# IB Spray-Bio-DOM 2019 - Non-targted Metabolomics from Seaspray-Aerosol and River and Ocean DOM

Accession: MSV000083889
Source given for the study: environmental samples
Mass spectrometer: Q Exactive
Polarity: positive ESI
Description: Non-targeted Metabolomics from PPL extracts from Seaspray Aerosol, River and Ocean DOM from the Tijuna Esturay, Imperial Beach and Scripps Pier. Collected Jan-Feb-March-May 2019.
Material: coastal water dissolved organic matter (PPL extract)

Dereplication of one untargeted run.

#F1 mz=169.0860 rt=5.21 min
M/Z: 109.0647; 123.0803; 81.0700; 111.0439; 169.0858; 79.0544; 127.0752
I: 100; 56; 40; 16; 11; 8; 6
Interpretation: Ion formula C9H13O3+; adduct and structure open. (p = 1.00).
Assigned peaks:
  169.0858 C9H13O3+ precursor
  127.0752 C7H11O2+
  111.0439 C6H7O2+
  109.0647 C7H9O+
  81.0700 C6H9+
  79.0544 C6H7+

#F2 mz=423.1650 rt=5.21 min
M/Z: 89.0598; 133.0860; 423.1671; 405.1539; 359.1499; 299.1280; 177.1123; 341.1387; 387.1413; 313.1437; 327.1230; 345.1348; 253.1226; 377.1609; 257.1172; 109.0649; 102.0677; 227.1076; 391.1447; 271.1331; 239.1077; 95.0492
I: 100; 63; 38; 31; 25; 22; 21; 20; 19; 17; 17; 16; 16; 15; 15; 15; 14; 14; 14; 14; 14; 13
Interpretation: Likely formula C21H26O9 ([M+H]+, ion C21H27O9+). (p = 0.96).
Assigned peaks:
  423.1671 C21H27O9+ precursor
  405.1539 C21H25O8+
  359.1499 C20H23O6+
  341.1387 C20H21O5+
  327.1230 C19H19O5+
  313.1437 C19H21O4+
  299.1280 C18H19O4+
  271.1331 C17H19O3+
  257.1172 C16H17O3+
  253.1226 C17H17O2+
  239.1077 C16H15O2+
  227.1076 C15H15O2+
  177.1123 C8H17O4+
  133.0860 C6H13O3+
  109.0649 C7H9O+
  95.0492 C6H7O+
  89.0598 C4H9O2+

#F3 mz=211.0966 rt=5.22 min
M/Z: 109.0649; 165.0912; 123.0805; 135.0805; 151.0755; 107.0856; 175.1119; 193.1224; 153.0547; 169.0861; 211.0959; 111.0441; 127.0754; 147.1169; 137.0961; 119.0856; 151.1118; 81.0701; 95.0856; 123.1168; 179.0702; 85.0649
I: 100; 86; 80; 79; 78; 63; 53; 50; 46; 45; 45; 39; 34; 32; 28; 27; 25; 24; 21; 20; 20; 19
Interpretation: Ion formula C11H15O4+; adduct and structure open. (p = 1.00).
Assigned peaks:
  211.0959 C11H15O4+ precursor
  179.0702 C10H11O3+
  169.0861 C9H13O3+
  165.0912 C10H13O2+
  153.0547 C8H9O3+
  151.0755 C9H11O2+
  137.0961 C9H13O+
  135.0805 C9H11O+
  127.0754 C7H11O2+
  123.1168 C9H15+
  119.0856 C9H11+
  111.0441 C6H7O2+
  109.0649 C7H9O+
  107.0856 C8H11+
  95.0856 C7H11+
  85.0649 C5H9O+
  81.0701 C6H9+

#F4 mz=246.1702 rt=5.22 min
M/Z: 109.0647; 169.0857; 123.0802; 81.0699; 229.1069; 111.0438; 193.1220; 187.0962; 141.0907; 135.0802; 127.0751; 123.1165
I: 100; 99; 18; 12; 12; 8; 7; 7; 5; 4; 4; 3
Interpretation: Ion formula C12H24NO4+; adduct and structure open. (p = 1.00).
Assigned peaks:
  193.1220 C12H17O2+
  187.0962 C9H15O4+
  169.0857 C9H13O3+
  141.0907 C8H13O2+
  135.0802 C9H11O+
  127.0751 C7H11O2+
  111.0438 C6H7O2+
  109.0647 C7H9O+
  81.0699 C6H9+

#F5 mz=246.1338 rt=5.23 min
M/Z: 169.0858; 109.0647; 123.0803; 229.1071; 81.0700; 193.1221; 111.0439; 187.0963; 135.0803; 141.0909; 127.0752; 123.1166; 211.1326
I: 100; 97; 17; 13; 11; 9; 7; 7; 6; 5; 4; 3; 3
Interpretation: Likely formula C11H16O5 ([M+NH4]+, ion C11H20NO5+). (p = 0.99).
Assigned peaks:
  229.1071 C11H17O5+
  187.0963 C9H15O4+
  169.0858 C9H13O3+
  141.0909 C8H13O2+
  135.0803 C9H11O+
  127.0752 C7H11O2+
  111.0439 C6H7O2+
  109.0647 C7H9O+
  81.0700 C6H9+

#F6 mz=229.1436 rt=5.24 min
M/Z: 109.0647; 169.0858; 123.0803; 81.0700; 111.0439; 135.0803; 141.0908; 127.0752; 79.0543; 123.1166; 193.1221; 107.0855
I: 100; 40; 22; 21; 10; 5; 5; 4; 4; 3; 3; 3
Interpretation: Likely formula C12H20O4 ([M+H]+, ion C12H21O4+). (p = 0.92).
Assigned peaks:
  169.0858 C9H13O3+
  141.0908 C8H13O2+
  135.0803 C9H11O+
  127.0752 C7H11O2+
  111.0439 C6H7O2+
  109.0647 C7H9O+
  81.0700 C6H9+
  79.0543 C6H7+

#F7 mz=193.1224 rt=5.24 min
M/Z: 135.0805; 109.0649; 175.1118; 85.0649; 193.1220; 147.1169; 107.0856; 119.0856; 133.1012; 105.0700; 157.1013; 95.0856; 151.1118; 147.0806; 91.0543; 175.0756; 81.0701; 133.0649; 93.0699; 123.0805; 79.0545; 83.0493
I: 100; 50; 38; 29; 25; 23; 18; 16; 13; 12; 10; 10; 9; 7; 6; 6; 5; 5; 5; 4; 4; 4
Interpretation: Ion formula C12H17O2+; adduct and structure open. (p = 1.00).
Assigned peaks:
  193.1220 C12H17O2+ precursor
  175.1118 C12H15O+
  157.1013 C12H13+
  151.1118 C10H15O+
  147.1169 C11H15+
  147.0806 C10H11O+
  135.0805 C9H11O+
  133.1012 C10H13+
  133.0649 C9H9O+
  119.0856 C9H11+
  109.0649 C7H9O+
  107.0856 C8H11+
  105.0700 C8H9+
  95.0856 C7H11+
  93.0699 C7H9+
  91.0543 C7H7+
  85.0649 C5H9O+
  81.0701 C6H9+

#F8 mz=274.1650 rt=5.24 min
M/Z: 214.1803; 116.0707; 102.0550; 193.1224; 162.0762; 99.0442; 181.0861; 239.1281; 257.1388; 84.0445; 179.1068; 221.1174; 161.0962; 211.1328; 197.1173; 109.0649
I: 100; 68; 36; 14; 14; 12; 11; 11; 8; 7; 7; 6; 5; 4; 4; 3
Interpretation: Ion formula C13H24NO5+; adduct and structure open. (p = 0.94).
Assigned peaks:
  257.1388 C13H21O5+
  239.1281 C13H19O4+
  221.1174 C13H17O3+
  193.1224 C12H17O2+
  181.0861 C10H13O3+
  179.1068 C11H15O2+
  162.0762 C6H12NO4+
  161.0962 C11H13O+
  99.0442 C5H7O2+

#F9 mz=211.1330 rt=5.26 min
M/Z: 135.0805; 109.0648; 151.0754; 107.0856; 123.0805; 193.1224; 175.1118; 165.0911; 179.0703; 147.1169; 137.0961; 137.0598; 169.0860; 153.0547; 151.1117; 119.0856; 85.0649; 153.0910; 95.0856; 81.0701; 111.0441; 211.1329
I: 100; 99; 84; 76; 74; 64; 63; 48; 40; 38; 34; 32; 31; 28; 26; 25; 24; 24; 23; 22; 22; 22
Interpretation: Ion formula C12H19O3+; adduct and structure open. (p = 1.00).
Assigned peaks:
  211.1329 C12H19O3+ precursor
  193.1224 C12H17O2+
  175.1118 C12H15O+
  169.0860 C9H13O3+
  165.0911 C10H13O2+
  153.0910 C9H13O2+
  153.0547 C8H9O3+
  151.1117 C10H15O+
  151.0754 C9H11O2+
  147.1169 C11H15+
  137.0961 C9H13O+
  137.0598 C8H9O2+
  135.0805 C9H11O+
  119.0856 C9H11+
  111.0441 C6H7O2+
  109.0648 C7H9O+
  107.0856 C8H11+
  95.0856 C7H11+
  85.0649 C5H9O+
  81.0701 C6H9+

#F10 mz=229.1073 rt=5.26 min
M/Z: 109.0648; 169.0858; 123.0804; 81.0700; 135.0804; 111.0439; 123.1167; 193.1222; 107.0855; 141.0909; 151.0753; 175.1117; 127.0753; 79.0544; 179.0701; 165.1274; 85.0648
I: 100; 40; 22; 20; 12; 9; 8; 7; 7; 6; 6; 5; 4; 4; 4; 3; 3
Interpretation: Likely formula C11H16O5 ([M+H]+, ion C11H17O5+). (p = 0.93).
Assigned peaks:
  169.0858 C9H13O3+
  151.0753 C9H11O2+
  141.0909 C8H13O2+
  135.0804 C9H11O+
  127.0753 C7H11O2+
  123.1167 C9H15+
  111.0439 C6H7O2+
  109.0648 C7H9O+
  107.0855 C8H11+
  81.0700 C6H9+

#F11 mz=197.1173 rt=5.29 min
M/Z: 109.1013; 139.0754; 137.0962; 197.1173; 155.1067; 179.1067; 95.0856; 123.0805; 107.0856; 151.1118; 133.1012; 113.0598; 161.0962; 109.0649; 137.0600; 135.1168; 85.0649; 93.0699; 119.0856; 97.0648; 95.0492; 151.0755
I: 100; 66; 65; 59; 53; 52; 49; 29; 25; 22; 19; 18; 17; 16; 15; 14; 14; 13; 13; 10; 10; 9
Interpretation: Ion formula C11H17O3+; adduct and structure open. (p = 0.99).
Assigned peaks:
  197.1173 C11H17O3+ precursor
  179.1067 C11H15O2+
  161.0962 C11H13O+
  155.1067 C9H15O2+
  151.1118 C10H15O+
  151.0755 C9H11O2+
  139.0754 C8H11O2+
  137.0962 C9H13O+
  137.0600 C8H9O2+
  135.1168 C10H15+
  133.1012 C10H13+
  119.0856 C9H11+
  113.0598 C6H9O2+
  109.1013 C8H13+
  109.0649 C7H9O+
  107.0856 C8H11+
  97.0648 C6H9O+
  95.0856 C7H11+
  95.0492 C6H7O+
  93.0699 C7H9+
  85.0649 C5H9O+

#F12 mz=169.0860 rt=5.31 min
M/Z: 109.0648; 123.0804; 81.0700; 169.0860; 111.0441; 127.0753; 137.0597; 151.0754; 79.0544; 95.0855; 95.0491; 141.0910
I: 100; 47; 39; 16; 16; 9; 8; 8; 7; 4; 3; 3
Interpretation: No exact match. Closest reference: Vanylglycol, COc1cc(C(O)CO)ccc1O ([M+H-H2O]+ 167.0703), shifted by +2.0157 (+H2). That gives C9H13O3+. Most simply two more hydrogens (a reduced form), position undetermined. Treat the relationship as a lead only. Possibly an in-source product of F9.
Assigned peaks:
  169.0860 C9H13O3+ precursor
  151.0754 C9H11O2+
  141.0910 C8H13O2+
  137.0597 C8H9O2+
  127.0753 C7H11O2+
  111.0441 C6H7O2+
  109.0648 C7H9O+
  95.0855 C7H11+
  95.0491 C6H7O+
  81.0700 C6H9+
  79.0544 C6H7+

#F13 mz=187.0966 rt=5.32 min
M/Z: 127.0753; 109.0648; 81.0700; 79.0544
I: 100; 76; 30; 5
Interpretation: Ion formula C9H15O4+; adduct and structure open. (p = 1.00).
Assigned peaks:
  127.0753 C7H11O2+
  109.0648 C7H9O+
  81.0700 C6H9+
  79.0544 C6H7+

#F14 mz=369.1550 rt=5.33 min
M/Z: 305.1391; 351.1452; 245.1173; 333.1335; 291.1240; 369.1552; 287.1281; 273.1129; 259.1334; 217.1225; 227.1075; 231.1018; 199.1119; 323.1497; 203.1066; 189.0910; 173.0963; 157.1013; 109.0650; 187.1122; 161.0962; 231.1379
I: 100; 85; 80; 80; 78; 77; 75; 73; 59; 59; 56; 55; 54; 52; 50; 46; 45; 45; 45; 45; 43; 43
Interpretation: Likely formula C18H24O8 ([M+H]+, ion C18H25O8+). (p = 0.95).
Assigned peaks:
  369.1552 C18H25O8+ precursor
  333.1335 C18H21O6+
  323.1497 C17H23O6+
  305.1391 C17H21O5+
  287.1281 C17H19O4+
  273.1129 C16H17O4+
  259.1334 C16H19O3+
  245.1173 C15H17O3+
  231.1379 C15H19O2+
  231.1018 C14H15O3+
  227.1075 C15H15O2+
  217.1225 C14H17O2+
  203.1066 C13H15O2+
  199.1119 C14H15O+
  189.0910 C12H13O2+
  187.1122 C13H15O+
  173.0963 C12H13O+
  161.0962 C11H13O+
  157.1013 C12H13+
  109.0650 C7H9O+

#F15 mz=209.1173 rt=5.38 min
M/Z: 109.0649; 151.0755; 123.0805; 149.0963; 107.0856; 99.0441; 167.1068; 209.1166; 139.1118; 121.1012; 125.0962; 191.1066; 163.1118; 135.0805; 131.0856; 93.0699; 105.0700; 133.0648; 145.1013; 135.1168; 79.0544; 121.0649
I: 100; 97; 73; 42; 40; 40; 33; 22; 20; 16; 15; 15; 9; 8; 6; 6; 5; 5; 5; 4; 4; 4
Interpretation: Ion formula C12H17O3+; adduct and structure open. (p = 1.00).
Assigned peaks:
  209.1166 C12H17O3+ precursor
  191.1066 C12H15O2+
  167.1068 C10H15O2+
  163.1118 C11H15O+
  151.0755 C9H11O2+
  149.0963 C10H13O+
  145.1013 C11H13+
  139.1118 C9H15O+
  135.1168 C10H15+
  135.0805 C9H11O+
  133.0648 C9H9O+
  131.0856 C10H11+
  125.0962 C8H13O+
  121.0649 C8H9O+
  109.0649 C7H9O+
  107.0856 C8H11+
  105.0700 C8H9+
  99.0441 C5H7O2+
  93.0699 C7H9+
  79.0544 C6H7+

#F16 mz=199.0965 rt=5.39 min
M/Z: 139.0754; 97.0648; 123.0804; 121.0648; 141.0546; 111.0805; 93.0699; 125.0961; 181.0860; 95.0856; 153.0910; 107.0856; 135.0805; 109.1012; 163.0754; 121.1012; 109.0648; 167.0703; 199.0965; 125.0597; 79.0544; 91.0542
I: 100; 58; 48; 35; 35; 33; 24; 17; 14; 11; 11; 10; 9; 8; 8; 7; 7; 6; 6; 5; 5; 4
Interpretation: Likely formula C10H14O4 ([M+H]+, ion C10H15O4+). (p = 0.85).
Assigned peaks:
  199.0965 C10H15O4+ precursor
  181.0860 C10H13O3+
  167.0703 C9H11O3+
  163.0754 C10H11O2+
  153.0910 C9H13O2+
  141.0546 C7H9O3+
  139.0754 C8H11O2+
  135.0805 C9H11O+
  125.0961 C8H13O+
  125.0597 C7H9O2+
  121.0648 C8H9O+
  111.0805 C7H11O+
  109.1012 C8H13+
  109.0648 C7H9O+
  107.0856 C8H11+
  97.0648 C6H9O+
  95.0856 C7H11+
  93.0699 C7H9+
  91.0542 C7H7+
  79.0544 C6H7+

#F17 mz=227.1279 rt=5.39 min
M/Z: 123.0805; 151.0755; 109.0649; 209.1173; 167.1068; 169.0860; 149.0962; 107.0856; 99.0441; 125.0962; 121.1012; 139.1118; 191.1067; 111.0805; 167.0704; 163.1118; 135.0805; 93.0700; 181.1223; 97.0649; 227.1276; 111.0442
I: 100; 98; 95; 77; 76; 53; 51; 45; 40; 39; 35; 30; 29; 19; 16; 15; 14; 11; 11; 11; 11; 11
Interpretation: Likely formula C12H18O4 ([M+H]+, ion C12H19O4+). (p = 0.90).
Assigned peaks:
  227.1276 C12H19O4+ precursor
  209.1173 C12H17O3+
  191.1067 C12H15O2+
  181.1223 C11H17O2+
  169.0860 C9H13O3+
  167.1068 C10H15O2+
  167.0704 C9H11O3+
  163.1118 C11H15O+
  151.0755 C9H11O2+
  149.0962 C10H13O+
  139.1118 C9H15O+
  135.0805 C9H11O+
  125.0962 C8H13O+
  111.0805 C7H11O+
  111.0442 C6H7O2+
  109.0649 C7H9O+
  107.0856 C8H11+
  99.0441 C5H7O2+
  97.0649 C6H9O+
  93.0700 C7H9+

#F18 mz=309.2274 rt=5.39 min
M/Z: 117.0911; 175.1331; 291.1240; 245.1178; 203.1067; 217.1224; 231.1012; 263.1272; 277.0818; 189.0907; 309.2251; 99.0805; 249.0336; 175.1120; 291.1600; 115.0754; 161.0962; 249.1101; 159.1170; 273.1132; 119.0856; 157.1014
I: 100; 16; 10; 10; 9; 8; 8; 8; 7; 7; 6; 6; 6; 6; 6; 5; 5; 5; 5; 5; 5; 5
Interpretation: Likely formula C15H32O6 ([M+H]+, ion C15H33O6+). (p = 0.99).
Assigned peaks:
  309.2251 C15H33O6+ precursor
  175.1331 C9H19O3+
  161.0962 C11H13O+
  159.1170 C12H15+
  157.1014 C12H13+
  119.0856 C9H11+
  117.0911 C6H13O2+
  115.0754 C6H11O2+
  99.0805 C6H11O+

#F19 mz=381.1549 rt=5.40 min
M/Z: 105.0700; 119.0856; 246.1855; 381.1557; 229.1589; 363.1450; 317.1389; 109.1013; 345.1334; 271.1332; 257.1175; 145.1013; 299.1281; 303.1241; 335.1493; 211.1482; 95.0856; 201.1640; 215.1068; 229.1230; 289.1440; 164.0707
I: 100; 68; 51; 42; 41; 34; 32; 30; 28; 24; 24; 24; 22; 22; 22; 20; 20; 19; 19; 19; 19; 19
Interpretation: Likely formula C19H24O8 ([M+H]+, ion C19H25O8+). (p = 0.91).
Assigned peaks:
  381.1557 C19H25O8+ precursor
  363.1450 C19H23O7+
  345.1334 C19H21O6+
  335.1493 C18H23O6+
  317.1389 C18H21O5+
  299.1281 C18H19O4+
  289.1440 C17H21O4+
  271.1332 C17H19O3+
  257.1175 C16H17O3+
  229.1589 C16H21O+
  229.1230 C15H17O2+
  215.1068 C14H15O2+
  211.1482 C16H19+
  201.1640 C15H21+
  145.1013 C11H13+
  119.0856 C9H11+
  109.1013 C8H13+
  105.0700 C8H9+
  95.0856 C7H11+

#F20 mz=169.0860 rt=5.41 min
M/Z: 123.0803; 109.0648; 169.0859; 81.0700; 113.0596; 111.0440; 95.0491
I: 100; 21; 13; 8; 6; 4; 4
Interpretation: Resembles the [M+H]+ spectrum of Penicillic acid (C=C(C)C(=O)C(=CC(=O)O)OC, m/z 171.0652); the precursor differs by +CH2 -O. So [M+H]+ of C9H12O3. Treat the relationship as a lead only. Co-elutes with F17, which gives this ion as a fragment: possibly formed in the source.
Assigned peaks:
  169.0859 C9H13O3+ precursor
  113.0596 C6H9O2+
  111.0440 C6H7O2+
  109.0648 C7H9O+
  95.0491 C6H7O+
  81.0700 C6H9+

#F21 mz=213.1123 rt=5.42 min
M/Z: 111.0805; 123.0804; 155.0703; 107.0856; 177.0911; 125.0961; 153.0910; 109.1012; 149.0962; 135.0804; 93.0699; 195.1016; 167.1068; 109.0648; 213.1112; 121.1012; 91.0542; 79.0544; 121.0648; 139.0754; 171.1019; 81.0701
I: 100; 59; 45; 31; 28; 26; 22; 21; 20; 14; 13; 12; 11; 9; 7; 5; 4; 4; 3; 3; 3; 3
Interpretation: Ion formula C11H17O4+; adduct and structure open. (p = 1.00).
Assigned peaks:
  213.1112 C11H17O4+ precursor
  195.1016 C11H15O3+
  177.0911 C11H13O2+
  167.1068 C10H15O2+
  155.0703 C8H11O3+
  153.0910 C9H13O2+
  149.0962 C10H13O+
  135.0804 C9H11O+
  125.0961 C8H13O+
  111.0805 C7H11O+
  109.1012 C8H13+
  109.0648 C7H9O+
  107.0856 C8H11+
  93.0699 C7H9+

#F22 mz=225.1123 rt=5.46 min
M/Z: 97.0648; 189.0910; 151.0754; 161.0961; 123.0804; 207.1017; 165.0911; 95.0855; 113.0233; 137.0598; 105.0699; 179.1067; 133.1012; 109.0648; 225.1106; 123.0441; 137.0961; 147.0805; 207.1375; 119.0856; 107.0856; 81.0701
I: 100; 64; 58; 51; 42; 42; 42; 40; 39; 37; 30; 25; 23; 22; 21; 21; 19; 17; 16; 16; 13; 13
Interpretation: Likely formula C12H16O4 ([M+H]+, ion C12H17O4+). (p = 0.82).
Assigned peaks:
  225.1106 C12H17O4+ precursor
  207.1017 C12H15O3+
  189.0910 C12H13O2+
  179.1067 C11H15O2+
  165.0911 C10H13O2+
  161.0961 C11H13O+
  151.0754 C9H11O2+
  147.0805 C10H11O+
  137.0961 C9H13O+
  137.0598 C8H9O2+
  133.1012 C10H13+
  123.0441 C7H7O2+
  119.0856 C9H11+
  113.0233 C5H5O3+
  109.0648 C7H9O+
  107.0856 C8H11+
  105.0699 C8H9+
  97.0648 C6H9O+
  95.0855 C7H11+
  81.0701 C6H9+

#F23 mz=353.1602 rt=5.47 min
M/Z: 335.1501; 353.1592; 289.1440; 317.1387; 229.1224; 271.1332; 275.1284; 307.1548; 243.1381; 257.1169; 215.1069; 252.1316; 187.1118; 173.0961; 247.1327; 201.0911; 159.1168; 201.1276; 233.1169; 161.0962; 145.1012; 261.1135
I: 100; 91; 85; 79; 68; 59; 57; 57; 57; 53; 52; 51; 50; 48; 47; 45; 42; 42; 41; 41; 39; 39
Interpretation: Likely formula C18H24O7 ([M+H]+, ion C18H25O7+). (p = 0.94).
Assigned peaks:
  353.1592 C18H25O7+ precursor
  335.1501 C18H23O6+
  317.1387 C18H21O5+
  307.1548 C17H23O5+
  289.1440 C17H21O4+
  275.1284 C16H19O4+
  271.1332 C17H19O3+
  257.1169 C16H17O3+
  247.1327 C15H19O3+
  243.1381 C16H19O2+
  233.1169 C14H17O3+
  229.1224 C15H17O2+
  215.1069 C14H15O2+
  201.1276 C14H17O+
  201.0911 C13H13O2+
  187.1118 C13H15O+
  173.0961 C12H13O+
  161.0962 C11H13O+
  159.1168 C12H15+
  145.1012 C11H13+

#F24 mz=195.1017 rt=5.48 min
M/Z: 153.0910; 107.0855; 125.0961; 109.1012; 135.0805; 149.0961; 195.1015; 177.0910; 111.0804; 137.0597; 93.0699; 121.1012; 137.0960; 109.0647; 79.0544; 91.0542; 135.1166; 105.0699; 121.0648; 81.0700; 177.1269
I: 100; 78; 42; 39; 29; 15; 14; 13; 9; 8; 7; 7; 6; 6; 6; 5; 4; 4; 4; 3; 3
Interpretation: Ion formula C11H15O3+; adduct and structure open. (p = 1.00).
Assigned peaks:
  195.1015 C11H15O3+ precursor
  177.0910 C11H13O2+
  153.0910 C9H13O2+
  149.0961 C10H13O+
  137.0960 C9H13O+
  137.0597 C8H9O2+
  135.0805 C9H11O+
  125.0961 C8H13O+
  111.0804 C7H11O+
  109.1012 C8H13+
  109.0647 C7H9O+
  107.0855 C8H11+
  105.0699 C8H9+
  93.0699 C7H9+
  91.0542 C7H7+
  79.0544 C6H7+

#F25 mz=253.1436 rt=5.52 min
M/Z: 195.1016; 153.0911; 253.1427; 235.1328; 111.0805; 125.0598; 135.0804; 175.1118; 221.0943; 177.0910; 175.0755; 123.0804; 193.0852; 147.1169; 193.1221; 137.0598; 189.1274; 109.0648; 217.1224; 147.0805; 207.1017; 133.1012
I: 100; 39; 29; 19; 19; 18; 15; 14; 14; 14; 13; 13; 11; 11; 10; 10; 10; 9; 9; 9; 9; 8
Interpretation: Ion formula C14H21O4+; adduct and structure open. (p = 0.99).
Assigned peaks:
  253.1427 C14H21O4+ precursor
  235.1328 C14H19O3+
  217.1224 C14H17O2+
  207.1017 C12H15O3+
  195.1016 C11H15O3+
  193.1221 C12H17O2+
  193.0852 C11H13O3+
  189.1274 C13H17O+
  177.0910 C11H13O2+
  175.1118 C12H15O+
  175.0755 C11H11O2+
  153.0911 C9H13O2+
  147.1169 C11H15+
  147.0805 C10H11O+
  137.0598 C8H9O2+
  135.0804 C9H11O+
  133.1012 C10H13+
  125.0598 C7H9O2+
  111.0805 C7H11O+
  109.0648 C7H9O+
